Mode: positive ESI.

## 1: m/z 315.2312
strong (>30%): 81.069 [C6H9+] 91.054 [C7H7+] 93.069 [C7H9+] 95.086 105.069 [C8H9+] 107.085 [C8H11+] 119.084 [C9H11+] 133.100 [C10H13+] 145.101 [C11H13+] 147.116 [C11H15+] 149.131 [C11H17+] 153.090 [C9H13O2+] 159.115 [C12H15+] 161.132 [C12H17+] 171.118 185.133 [C14H17+] 203.142 [C14H19O+] 315.231 [C21H31O2+ (precursor)]
Result: Ion formula C21H31O2+; adduct and structure open. Retention 7.3 min.

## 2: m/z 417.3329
strong (>30%): 109.100 [C8H13+] 119.085 [C9H11+] 121.100 [C9H13+] 133.100 [C10H13+] 135.117 [C10H15+] 147.116 [C11H15+] 149.132 [C11H17+] 161.132 [C12H17+] 175.148 [C13H19+] 215.179 [C16H23+] 247.167 [C16H23O2+] 357.278 [C24H37O2+] 399.328
medium (5-30%): 95.085 [C7H11+] 107.084 163.148 [C12H19+] 189.164 [C14H21+] 221.155
Result: Ion formula C27H45O3+; adduct and structure open. Retention 7.6 min.
Candidates for C27H46O4 [M+H-H2O]+, with the chance of each: 0.07 CC(C)OC1CC2CC(O)CCC2(C)C2CCC3(C)C(C(C)CCC(=O)O)CCC3C12; 0.05 CC(C)OC(=O)CCC(C)C1CCC2C3C(O)CC4CC(O)CCC4(C)C3CCC12C; 0.05 CC(C)OC1CCC2(C)C(C1)CC(O)C1C2CCC2(C)C(C(C)CCC(=O)O)CCC12; 0.83 none of these

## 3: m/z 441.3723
strong (>30%): 95.085 [C7H11+] 107.085 [C8H11+] 109.101 [C8H13+] 121.100 [C9H13+] 123.117 [C9H15+] 133.101 [C10H13+] 135.116 [C10H15+] 147.116 [C11H15+] 149.132 [C11H17+] 161.132 [C12H17+] 163.148 [C12H19+] 175.147 [C13H19+] 177.162 [C13H21+] 187.148 [C14H19+] 201.164 [C15H21+] 203.179 [C15H23+] 215.180 [C16H23+] 229.196 [C17H25+]
Result: Putatively Soyaspongenol C (C30H48O2, [M+H]+): CC1(C)C=CC2(C)CCC3(C)C(=CCC4C5(C)CCC(O)C(C)(CO)C5CCC43C)C2C1. Class: Prenol lipids. Retention 7.8 min.

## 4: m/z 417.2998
strong (>30%): 95.084 [C7H11+] 109.100 119.083 121.100 [C9H13+] 123.116 [C9H15+] 133.099 135.116 [C10H15+] 147.117 [C11H15+] 161.131 [C12H17+] 175.147 [C13H19+] 201.161 215.178 [C16H23+] 221.154 [C14H21O2+] 247.167 [C16H23O2+] 357.278 [C24H37O2+] 399.324
medium (5-30%): 189.164 358.281
Result: Ion formula C26H41O4+; adduct and structure open. Likely class: Steroids and steroid derivatives. Retention 7.6 min.

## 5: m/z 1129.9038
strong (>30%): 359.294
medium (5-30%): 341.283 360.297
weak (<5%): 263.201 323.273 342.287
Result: No confident match or formula. Retention 7.5 min.

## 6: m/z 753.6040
strong (>30%): 359.294 [C24H39O2+]
medium (5-30%): 135.116 [C10H15+] 149.132 [C11H17+] 163.148 [C12H19+] 177.163 [C13H21+] 195.137 [C12H19O2+] 209.153 [C13H21O2+] 249.185 [C16H25O2+] 263.200 [C17H27O2+] 323.273 [C24H35+] 341.284 [C24H37O+] 357.279 [C24H37O2+] 360.298
weak (<5%): 181.121 [C11H17O2+] 223.169 [C14H23O2+] 235.168 [C15H23O2+] 245.225 [C18H29+] 342.289
Result: Ion formula C48H81O6+; adduct and structure open. Likely class: Steroids and steroid derivatives. Retention 7.5 min.

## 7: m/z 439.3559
strong (>30%): 189.163 [C14H21+] 191.180 [C14H23+] 203.179 [C15H23+]
medium (5-30%): 121.100 [C9H13+] 133.101 [C10H13+] 135.116 [C10H15+] 147.115 [C11H15+] 149.132 [C11H17+] 159.116 [C12H15+] 161.130 163.147 [C12H19+] 175.149 177.162 [C13H21+] 201.163 [C15H21+] 204.183 205.192 249.185 [C16H25O2+] 439.357 [C30H47O2+ (precursor)]
Result: Ion formula C30H47O2+; adduct and structure open. Likely class: Prenol lipids. Retention 8.4 min.

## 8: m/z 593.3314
strong (>30%): 180.101 [C10H14NO2+] 301.154 [C17H21N2O3+]
medium (5-30%): 302.158
weak (<5%): 181.103 299.136 [C17H19N2O3+]
Result: Ion formula C33H45N4O6+; adduct and structure open. Likely class: Tetrapyrroles and derivatives. Retention 7.4 min.

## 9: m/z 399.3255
strong (>30%): 95.086 [C7H11+] 107.085 [C8H11+] 109.101 [C8H13+] 121.101 [C9H13+] 133.101 [C10H13+] 135.116 [C10H15+] 147.116 [C11H15+] 149.131 [C11H17+] 161.131 [C12H17+] 163.148 [C12H19+] 175.147 [C13H19+] 189.164 201.162 [C15H21+] 203.178 [C15H23+] 215.179 [C16H23+] 257.226 [C19H29+] 317.246 [C21H33O2+] 399.327 [C27H43O2+ (precursor)]
Result: Ion formula C27H43O2+; adduct and structure open. Likely class: Steroids and steroid derivatives. Retention 7.5 min.
Candidates, with the chance of each: 0.18 3beta,7beta-Dihydroxy-5beta-cholestan-26-oic acid, CC(CCCC(C)C1CCC2C3C(O)CC4CC(O)CCC4(C)C3CCC12C)C(=O)O as [M+H-2H2O]+; 0.14 3-hydroxy-5-cholestenoic acid, CC(CCCC(C)C1CCC2C3CC=C4CC(O)CCC4(C)C3CCC12C)C(=O)O as [M+H-H2O]+; 0.68 none of these

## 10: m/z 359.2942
strong (>30%): 93.070 [C7H9+] 95.085 [C7H11+] 107.085 [C8H11+] 109.101 [C8H13+] 121.101 [C9H13+] 133.100 [C10H13+] 135.116 [C10H15+] 149.132 [C11H17+] 163.147 [C12H19+] 359.294 [C24H39O2+ (precursor)]
medium (5-30%): 81.070 [C6H9+] 147.117 [C11H15+] 161.133 [C12H17+] 175.147 [C13H19+] 177.163 [C13H21+] 189.164 195.136 [C12H19O2+] 249.183 [C16H25O2+]
Result: Ion formula C24H39O2+; adduct and structure open. Likely class: Steroids and steroid derivatives. Retention 7.5 min.

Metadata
Species: Rattus norvegicus
Acquired on: impact
Preparation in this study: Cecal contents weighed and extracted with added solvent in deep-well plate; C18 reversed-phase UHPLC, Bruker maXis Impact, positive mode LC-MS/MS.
Sample metadata: material: cecal content; method: C18 reversed-phase UHPLC, positive mode, Bruker maXis Impact
MassIVE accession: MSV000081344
